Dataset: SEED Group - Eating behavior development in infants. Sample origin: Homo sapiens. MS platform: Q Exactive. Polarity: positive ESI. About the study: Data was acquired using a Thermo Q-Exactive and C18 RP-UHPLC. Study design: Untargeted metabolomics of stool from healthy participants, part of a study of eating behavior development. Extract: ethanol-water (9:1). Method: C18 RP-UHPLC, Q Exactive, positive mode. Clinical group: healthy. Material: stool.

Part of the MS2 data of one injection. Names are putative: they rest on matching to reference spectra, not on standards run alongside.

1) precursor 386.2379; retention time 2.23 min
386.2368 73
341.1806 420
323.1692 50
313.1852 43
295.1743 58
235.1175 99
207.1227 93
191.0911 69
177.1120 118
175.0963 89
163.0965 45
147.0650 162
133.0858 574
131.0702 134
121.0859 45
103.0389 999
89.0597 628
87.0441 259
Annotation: Likely formula C16H32O9 ([M+NH4]+, ion C16H36NO9+).
Structure candidates for C16H32O9 [M+NH4]+, most likely first: CCOC(=O)COCCOCCOCCOCCOCCOCCO: 14%; not listed: 86%
Peak formulas, by exact mass: 386.2368 C16H36NO9+ (precursor); 341.1806 C14H29O9+ loss of C2H7N; 323.1692 C14H27O8+ loss of C2H9NO; 313.1852 C13H29O8+ loss of C3H7NO; 295.1743 C13H27O7+ loss of C3H9NO2; 207.1227 C9H19O5+; 191.0911 C8H15O5+; 177.1120 C8H17O4+; 175.0963 C8H15O4+; 163.0965 C7H15O4+; 147.0650 C6H11O4+; 131.0702 C6H11O3+; 103.0389 C4H7O3+; 89.0597 C4H9O2+; 87.0441 C4H7O2+

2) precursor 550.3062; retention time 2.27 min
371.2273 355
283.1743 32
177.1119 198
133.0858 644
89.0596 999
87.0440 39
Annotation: Likely formula C22H44O14 ([M+NH4]+, ion C22H48NO14+).
Structure candidates for C22H44O14 [M+NH4]+, most likely first: OCCOCCOCCOCCOCCOCCOCCOCCOC1OC(CO)C(O)C(O)C1O (in silico): 20%; not listed: 80%
Peak formulas, by exact mass: 371.2273 C16H35O9+; 177.1119 C8H17O4+; 89.0596 C4H9O2+

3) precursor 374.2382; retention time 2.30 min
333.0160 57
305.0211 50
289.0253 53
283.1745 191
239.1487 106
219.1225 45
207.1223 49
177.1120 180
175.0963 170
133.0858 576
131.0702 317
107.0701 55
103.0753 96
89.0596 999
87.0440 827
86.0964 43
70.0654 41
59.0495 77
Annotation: Likely formula C15H32O9 ([M+NH4]+, ion C15H36NO9+).
Structure candidates for C15H32O9 [M+NH4]+, most likely first: OCCOCCOCCOCCOCCOCCOCC(O)CO: 16%; not listed: 84%
Peak formulas, by exact mass: 283.1745 C12H27O7+ loss of C3H9NO2; 239.1487 C10H23O6+; 177.1120 C8H17O4+; 175.0963 C8H15O4+; 131.0702 C6H11O3+; 107.0701 C4H11O3+; 103.0753 C5H11O2+; 89.0596 C4H9O2+; 87.0440 C4H7O2+; 59.0495 C3H7O+

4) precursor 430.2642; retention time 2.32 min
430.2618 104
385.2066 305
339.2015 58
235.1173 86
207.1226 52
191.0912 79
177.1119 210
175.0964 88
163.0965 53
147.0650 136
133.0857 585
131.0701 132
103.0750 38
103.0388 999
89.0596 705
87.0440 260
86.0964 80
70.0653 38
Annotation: Likely formula C18H36O10 ([M+NH4]+, ion C18H40NO10+).
Structure candidates for C18H36O10 [M+NH4]+, most likely first: CCOC(=O)COCCOCCOCCOCCOCCOCCOCCO: 35%; COC(=O)CCOCCOCCOCCOCCOCCOCCOCCO: 13%; not listed: 52%
Peak formulas, by exact mass: 430.2618 C18H40NO10+ (precursor); 385.2066 C16H33O10+ loss of C2H7N; 339.2015 C15H31O8+ loss of C3H9NO2; 235.1173 C10H19O6+; 207.1226 C9H19O5+; 191.0912 C8H15O5+; 177.1119 C8H17O4+; 175.0964 C8H15O4+; 163.0965 C7H15O4+; 147.0650 C6H11O4+; 131.0701 C6H11O3+; 103.0388 C4H7O3+; 89.0596 C4H9O2+; 87.0440 C4H7O2+

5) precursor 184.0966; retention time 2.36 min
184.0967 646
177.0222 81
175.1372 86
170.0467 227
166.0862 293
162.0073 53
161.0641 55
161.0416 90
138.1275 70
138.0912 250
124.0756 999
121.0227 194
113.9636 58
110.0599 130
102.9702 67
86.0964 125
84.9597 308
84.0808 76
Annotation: Composition C9H14NO3+; not identified further.
Peak formulas, by exact mass: 184.0967 C9H14NO3+ (precursor); 166.0862 C9H12NO2+ loss of H2O; 138.0912 C8H12NO+ loss of CH2O2; 124.0756 C7H10NO+ loss of C2H4O2; 110.0599 C6H8NO+ loss of C3H6O2; 86.0964 C5H12N+ loss of C4H2O3; 84.0808 C5H10N+

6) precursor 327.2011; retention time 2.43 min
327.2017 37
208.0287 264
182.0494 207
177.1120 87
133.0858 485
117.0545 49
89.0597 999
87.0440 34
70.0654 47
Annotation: heptaethylene glycol, OCCOCCOCCOCCOCCOCCOCCO; C14H30O8, [M+H]+. No standard was run.
Structure candidates for C14H30O8 [M+H]+, most likely first: heptaethylene glycol, OCCOCCOCCOCCOCCOCCOCCO: 97%; not listed: 3%
Peak formulas, by exact mass: 327.2017 C14H31O8+ (precursor); 177.1120 C8H17O4+; 117.0545 C5H9O3+; 89.0597 C4H9O2+

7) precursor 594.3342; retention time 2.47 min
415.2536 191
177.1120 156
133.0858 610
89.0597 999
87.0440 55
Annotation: Likely formula C24H48O15 ([M+NH4]+, ion C24H52NO15+). Likely class: Organooxygen compounds.
Structure candidates for C24H48O15 [M+NH4]+, most likely first: OCCOCCOCCOCCOCCOCCOCCOCCOCCOC1OC(CO)C(O)C(O)C1O (in silico): 21%; not listed: 79%
Peak formulas, by exact mass: 415.2536 C18H39O10+; 177.1120 C8H17O4+; 89.0597 C4H9O2+; 87.0440 C4H7O2+

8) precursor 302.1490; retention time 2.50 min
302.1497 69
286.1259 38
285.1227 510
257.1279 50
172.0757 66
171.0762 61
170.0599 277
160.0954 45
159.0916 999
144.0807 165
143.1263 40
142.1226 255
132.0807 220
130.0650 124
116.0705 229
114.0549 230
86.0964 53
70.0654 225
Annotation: C16H19N3O3, [M+H]+: trp-pro or an isomer (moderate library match). NC(Cc1c[nH]c2ccccc12)C(=O)N1CCCC1C(=O)O.
Peak formulas, by exact mass: 302.1497 C16H20N3O3+ (precursor); 285.1227 C16H17N2O3+ loss of NH3; 257.1279 C15H17N2O2+ loss of CH3NO; 170.0599 C11H8NO+; 159.0916 C10H11N2+; 144.0807 C10H10N+; 132.0807 C9H10N+

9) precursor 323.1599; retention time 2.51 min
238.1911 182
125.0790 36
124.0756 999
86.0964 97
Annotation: Composition C16H23N2O5+; not identified further.
Peak formulas, by exact mass: 124.0756 C7H10NO+; 86.0964 C5H12N+

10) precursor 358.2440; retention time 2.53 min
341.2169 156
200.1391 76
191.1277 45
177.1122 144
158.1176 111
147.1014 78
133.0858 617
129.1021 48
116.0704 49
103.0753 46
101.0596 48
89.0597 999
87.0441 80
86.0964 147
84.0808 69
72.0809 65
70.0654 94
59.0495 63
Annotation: Likely formula C15H32O8 ([M+NH4]+, ion C15H36NO8+).
Structure candidates for C15H32O8 [M+NH4]+, most likely first: COCCOCCOCCOCCOCCOCCOCCO: 24%; OCCCOCCOCCOCCOCCOCCOCCO: 21%; CC(O)COCCOCCOCCOCCOCCOCCO: 7%; not listed: 48%
Peak formulas, by exact mass: 341.2169 C15H33O8+ loss of NH3; 191.1277 C9H19O4+; 177.1122 C8H17O4+; 158.1176 C8H16NO2+; 147.1014 C7H15O3+; 103.0753 C5H11O2+; 101.0596 C5H9O2+; 89.0597 C4H9O2+; 87.0441 C4H7O2+; 59.0495 C3H7O+

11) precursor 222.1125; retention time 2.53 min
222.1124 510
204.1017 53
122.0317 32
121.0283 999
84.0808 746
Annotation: Likely formula C12H15NO3 ([M+H]+, ion C12H16NO3+).
Structure candidates for C12H15NO3 [M+H]+, most likely first: O=C(c1cccc(O)c1)N1CCCC1CO: 26%; (3-hydroxyphenyl)-(3-hydroxypiperidin-1-yl)methanone, O=C(c1cccc(O)c1)N1CCCC(O)C1: 12%; not listed: 62%
Peak formulas, by exact mass: 222.1124 C12H16NO3+ (precursor); 204.1017 C12H14NO2+ loss of H2O; 121.0283 C7H5O2+; 84.0808 C5H10N+

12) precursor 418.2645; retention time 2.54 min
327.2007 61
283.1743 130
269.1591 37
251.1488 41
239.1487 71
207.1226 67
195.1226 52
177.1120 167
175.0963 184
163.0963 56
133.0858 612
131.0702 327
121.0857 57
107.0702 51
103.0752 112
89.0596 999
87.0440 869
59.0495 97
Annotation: Likely formula C17H36O10 ([M+NH4]+, ion C17H40NO10+).
Peak formulas, by exact mass: 327.2007 C14H31O8+ loss of C3H9NO2; 283.1743 C12H27O7+; 239.1487 C10H23O6+; 207.1226 C9H19O5+; 195.1226 C8H19O5+; 177.1120 C8H17O4+; 175.0963 C8H15O4+; 163.0963 C7H15O4+; 131.0702 C6H11O3+; 107.0702 C4H11O3+; 103.0752 C5H11O2+; 89.0596 C4H9O2+; 87.0440 C4H7O2+; 59.0495 C3H7O+

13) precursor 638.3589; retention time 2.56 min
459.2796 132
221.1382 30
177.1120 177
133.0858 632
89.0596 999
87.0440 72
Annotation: Likely formula C26H52O16 ([M+NH4]+, ion C26H56NO16+).
Structure candidates for C26H52O16 [M+NH4]+, most likely first: OCCOCCOCCOCCOCCOCCOCCOCCOCCOCCOC1OC(CO)C(O)C(O)C1O (in silico): 18%; OCCOCCOCCOCCOCCOCCOCCOCCOCCOCCOCC1OC(O)C(O)C(O)C1O: 4%; not listed: 78%
Peak formulas, by exact mass: 459.2796 C20H43O11+; 177.1120 C8H17O4+; 89.0596 C4H9O2+; 87.0440 C4H7O2+

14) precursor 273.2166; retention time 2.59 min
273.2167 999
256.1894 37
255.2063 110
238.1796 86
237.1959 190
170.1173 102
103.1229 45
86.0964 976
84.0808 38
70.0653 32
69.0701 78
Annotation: Likely formula C14H28N2O3 ([M+H]+, ion C14H29N2O3+). Likely class: Fatty Acyls.
Structure candidates for C14H28N2O3 [M+H]+, most likely first: NCCCCCNC(=O)CCCCCCCC(=O)O (in silico): 20%; not listed: 80%
Peak formulas, by exact mass: 273.2167 C14H29N2O3+ (precursor); 255.2063 C14H27N2O2+ loss of H2O; 238.1796 C14H24NO2+ loss of H2O + NH3; 237.1959 C14H25N2O+ loss of 2 H2O; 170.1173 C9H16NO2+; 103.1229 C5H15N2+; 86.0964 C5H12N+; 69.0701 C5H9+

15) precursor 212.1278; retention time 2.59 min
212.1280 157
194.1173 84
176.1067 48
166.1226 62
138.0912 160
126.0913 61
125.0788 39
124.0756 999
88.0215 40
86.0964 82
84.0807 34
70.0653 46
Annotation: Composition C11H18NO3+; not identified further.
Peak formulas, by exact mass: 212.1280 C11H18NO3+ (precursor); 194.1173 C11H16NO2+ loss of H2O; 176.1067 C11H14NO+ loss of 2 H2O; 166.1226 C10H16NO+ loss of CH2O2; 138.0912 C8H12NO+ loss of C3H6O2; 126.0913 C7H12NO+ loss of C4H6O2; 124.0756 C7H10NO+ loss of C4H8O2; 86.0964 C5H12N+; 70.0653 C4H8N+

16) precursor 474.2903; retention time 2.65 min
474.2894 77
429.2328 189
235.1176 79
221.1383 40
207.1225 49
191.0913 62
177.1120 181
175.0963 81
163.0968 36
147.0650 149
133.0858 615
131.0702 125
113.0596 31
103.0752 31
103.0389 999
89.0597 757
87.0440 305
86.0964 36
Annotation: Likely formula C20H40O11 ([M+NH4]+, ion C20H44NO11+).
Structure candidates for C20H40O11 [M+NH4]+, most likely first: CCOC(=O)COCCOCCOCCOCCOCCOCCOCCOCCO (in silico): 19%; not listed: 81%
Peak formulas, by exact mass: 474.2894 C20H44NO11+ (precursor); 429.2328 C18H37O11+ loss of C2H7N; 235.1176 C10H19O6+; 207.1225 C9H19O5+; 191.0913 C8H15O5+; 177.1120 C8H17O4+; 175.0963 C8H15O4+; 147.0650 C6H11O4+; 131.0702 C6H11O3+; 103.0389 C4H7O3+; 89.0597 C4H9O2+; 87.0440 C4H7O2+

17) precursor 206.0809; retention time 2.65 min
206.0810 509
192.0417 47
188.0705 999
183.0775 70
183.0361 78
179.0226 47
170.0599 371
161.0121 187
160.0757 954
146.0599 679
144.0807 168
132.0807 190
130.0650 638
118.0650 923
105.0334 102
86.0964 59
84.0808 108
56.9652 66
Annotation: [M+H]+ of Indolelactic acid (C11H11NO3); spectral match. O=C(O)C(O)Cc1c[nH]c2ccccc12.
Peak formulas, by exact mass: 206.0810 C11H12NO3+ (precursor); 188.0705 C11H10NO2+ loss of H2O; 170.0599 C11H8NO+ loss of 2 H2O; 160.0757 C10H10NO+ loss of CH2O2; 146.0599 C9H8NO+ loss of C2H4O2; 144.0807 C10H10N+ loss of CH2O3; 132.0807 C9H10N+ loss of C2H2O3; 130.0650 C9H8N+ indolylmethyl (quinolinium); 118.0650 C8H8N+ loss of C3H4O3

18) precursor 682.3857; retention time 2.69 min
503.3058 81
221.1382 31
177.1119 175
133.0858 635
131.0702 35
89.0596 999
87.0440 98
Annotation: Likely formula C28H56O17 ([M+NH4]+, ion C28H60NO17+).
Structure candidates for C28H56O17 [M+NH4]+, most likely first: OCCOCCOCCOCCOCCOCCOCCOCCOCCOCCOCCOC1OC(CO)C(O)C(O)C1O (in silico): 16%; not listed: 84%
Peak formulas, by exact mass: 503.3058 C22H47O12+; 177.1119 C8H17O4+; 89.0596 C4H9O2+; 87.0440 C4H7O2+

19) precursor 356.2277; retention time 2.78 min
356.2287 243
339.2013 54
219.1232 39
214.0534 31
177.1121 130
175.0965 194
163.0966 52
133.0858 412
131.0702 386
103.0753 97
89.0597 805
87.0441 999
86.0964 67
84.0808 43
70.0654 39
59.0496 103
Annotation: Likely formula C15H30O8 ([M+NH4]+, ion C15H34NO8+).
Structure candidates for C15H30O8 [M+NH4]+, most likely first: COCCOCCOCCOCCOCCOCCC(=O)OC: 40%; COCCOCCOCCOCCOCCOCCOCC=O: 4%; not listed: 56%
Peak formulas, by exact mass: 356.2287 C15H34NO8+ (precursor); 339.2013 C15H31O8+ loss of NH3; 177.1121 C8H17O4+; 175.0965 C8H15O4+; 163.0966 C7H15O4+; 131.0702 C6H11O3+; 103.0753 C5H11O2+; 89.0597 C4H9O2+; 87.0441 C4H7O2+; 59.0496 C3H7O+

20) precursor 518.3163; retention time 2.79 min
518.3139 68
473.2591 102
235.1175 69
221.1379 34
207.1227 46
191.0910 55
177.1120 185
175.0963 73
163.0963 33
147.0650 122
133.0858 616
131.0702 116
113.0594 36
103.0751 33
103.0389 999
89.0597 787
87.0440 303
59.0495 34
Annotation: Likely formula C22H44O12 ([M+NH4]+, ion C22H48NO12+).
Structure candidates for C22H44O12 [M+NH4]+, most likely first: CCOC(=O)COCCOCCOCCOCCOCCOCCOCCOCCOCCO (in silico): 20%; COC(=O)CCOCCOCCOCCOCCOCCOCCOCCOCCOCCO: 3%; not listed: 77%
Peak formulas, by exact mass: 518.3139 C22H48NO12+ (precursor); 473.2591 C20H41O12+ loss of C2H7N; 235.1175 C10H19O6+; 207.1227 C9H19O5+; 191.0910 C8H15O5+; 177.1120 C8H17O4+; 175.0963 C8H15O4+; 147.0650 C6H11O4+; 131.0702 C6H11O3+; 103.0389 C4H7O3+; 89.0597 C4H9O2+; 87.0440 C4H7O2+

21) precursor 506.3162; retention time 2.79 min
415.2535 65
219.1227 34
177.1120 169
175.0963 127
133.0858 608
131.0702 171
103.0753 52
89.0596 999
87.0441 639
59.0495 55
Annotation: Likely formula C21H44O12 ([M+NH4]+, ion C21H48NO12+). Likely class: Organooxygen compounds.
Peak formulas, by exact mass: 415.2535 C18H39O10+ loss of C3H9NO2; 177.1120 C8H17O4+; 175.0963 C8H15O4+; 131.0702 C6H11O3+; 103.0753 C5H11O2+; 89.0596 C4H9O2+; 87.0441 C4H7O2+; 59.0495 C3H7O+

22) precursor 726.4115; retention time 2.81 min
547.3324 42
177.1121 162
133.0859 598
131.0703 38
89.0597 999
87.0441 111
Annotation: Likely formula C30H60O18 ([M+NH4]+, ion C30H64NO18+).
Structure candidates for C30H60O18 [M+NH4]+, most likely first: OCCOCCOCCOCCOCCOCCOCCOCCOCCOCCOCCOCCOC1OC(CO)C(O)C(O)C1O (in silico): 18%; not listed: 82%
Peak formulas, by exact mass: 547.3324 C24H51O13+; 177.1121 C8H17O4+; 89.0597 C4H9O2+; 87.0441 C4H7O2+

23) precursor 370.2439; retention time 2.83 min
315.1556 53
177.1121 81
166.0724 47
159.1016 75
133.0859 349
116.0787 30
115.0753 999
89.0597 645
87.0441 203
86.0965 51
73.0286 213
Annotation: Likely formula C16H32O8 ([M+NH4]+, ion C16H36NO8+).
Peak formulas, by exact mass: 177.1121 C8H17O4+; 159.1016 C8H15O3+; 115.0753 C6H11O2+; 89.0597 C4H9O2+; 87.0441 C4H7O2+; 73.0286 C3H5O2+

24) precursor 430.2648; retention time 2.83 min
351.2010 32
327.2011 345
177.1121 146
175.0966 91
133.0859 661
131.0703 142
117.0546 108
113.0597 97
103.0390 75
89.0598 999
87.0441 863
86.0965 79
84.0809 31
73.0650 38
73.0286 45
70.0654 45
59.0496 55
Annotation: Likely formula C18H36O10 ([M+NH4]+, ion C18H40NO10+).
Structure candidates for C18H36O10 [M+NH4]+, most likely first: COC(=O)CCOCCOCCOCCOCCOCCOCCOCCO: 13%; O=CCOCCOCCOCCOCCOCCOCCOCCOCCO (in silico): 5%; not listed: 82%
Peak formulas, by exact mass: 327.2011 C14H31O8+; 177.1121 C8H17O4+; 175.0966 C8H15O4+; 131.0703 C6H11O3+; 117.0546 C5H9O3+; 113.0597 C6H9O2+; 103.0390 C4H7O3+; 89.0598 C4H9O2+; 87.0441 C4H7O2+; 73.0286 C3H5O2+; 59.0496 C3H7O+

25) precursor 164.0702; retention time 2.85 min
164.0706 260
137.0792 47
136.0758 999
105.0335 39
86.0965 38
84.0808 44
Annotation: Composition C9H10NO2+; not identified further.
Peak formulas, by exact mass: 164.0706 C9H10NO2+ (precursor); 136.0758 C8H10NO+ loss of CO

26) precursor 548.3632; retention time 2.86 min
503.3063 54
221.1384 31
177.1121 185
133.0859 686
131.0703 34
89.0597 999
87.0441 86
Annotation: Likely formula C24H50O12 ([M+NH4]+, ion C24H54NO12+).
Structure candidates for C24H50O12 [M+NH4]+, most likely first: CCOCCOCCOCCOCCOCCOCCOCCOCCOCCOCCOCCO (in silico): 13%; not listed: 87%
Peak formulas, by exact mass: 503.3063 C22H47O12+ loss of C2H7N; 177.1121 C8H17O4+; 89.0597 C4H9O2+; 87.0441 C4H7O2+

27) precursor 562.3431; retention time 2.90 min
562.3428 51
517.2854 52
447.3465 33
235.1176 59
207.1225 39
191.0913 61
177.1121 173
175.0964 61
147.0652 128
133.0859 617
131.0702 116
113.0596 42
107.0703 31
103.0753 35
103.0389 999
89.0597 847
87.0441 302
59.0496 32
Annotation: Likely formula C24H48O13 ([M+NH4]+, ion C24H52NO13+).
Structure candidates for C24H48O13 [M+NH4]+, most likely first: CCOC(=O)COCCOCCOCCOCCOCCOCCOCCOCCOCCOCCO (in silico): 19%; COC(=O)CCOCCOCCOCCOCCOCCOCCOCCOCCOCCOCCO: 3%; not listed: 78%
Peak formulas, by exact mass: 562.3428 C24H52NO13+ (precursor); 517.2854 C22H45O13+ loss of C2H7N; 235.1176 C10H19O6+; 191.0913 C8H15O5+; 177.1121 C8H17O4+; 175.0964 C8H15O4+; 147.0652 C6H11O4+; 131.0702 C6H11O3+; 113.0596 C6H9O2+; 103.0389 C4H7O3+; 89.0597 C4H9O2+; 87.0441 C4H7O2+

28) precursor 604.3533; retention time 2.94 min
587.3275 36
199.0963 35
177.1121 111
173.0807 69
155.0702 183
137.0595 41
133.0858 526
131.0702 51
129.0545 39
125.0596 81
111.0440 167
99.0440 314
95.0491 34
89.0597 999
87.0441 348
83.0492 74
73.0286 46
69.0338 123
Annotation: Likely formula C26H50O14 ([M+NH4]+, ion C26H54NO14+).
Peak formulas, by exact mass: 177.1121 C8H17O4+; 173.0807 C8H13O4+; 155.0702 C8H11O3+; 137.0595 C8H9O2+; 131.0702 C6H11O3+; 125.0596 C7H9O2+; 111.0440 C6H7O2+; 99.0440 C5H7O2+; 89.0597 C4H9O2+; 87.0441 C4H7O2+; 83.0492 C5H7O+; 73.0286 C3H5O2+; 69.0338 C4H5O+

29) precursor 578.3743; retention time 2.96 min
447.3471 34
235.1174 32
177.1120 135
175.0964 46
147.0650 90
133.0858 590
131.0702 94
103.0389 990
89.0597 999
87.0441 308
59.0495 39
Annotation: Likely formula C25H52O13 ([M+NH4]+, ion C25H56NO13+). Likely class: Organooxygen compounds.
Structure candidates for C25H52O13 [M+NH4]+, most likely first: COCCOCCOCCOCCOCCOCCOCCOCCOCCOCCOCCOCCO: 49%; CC(O)COCCOCCOCCOCCOCCOCCOCCOCCOCCOCCOCCO: 3%; not listed: 48%
Peak formulas, by exact mass: 177.1120 C8H17O4+; 175.0964 C8H15O4+; 147.0650 C6H11O4+; 131.0702 C6H11O3+; 103.0389 C4H7O3+; 89.0597 C4H9O2+; 87.0441 C4H7O2+
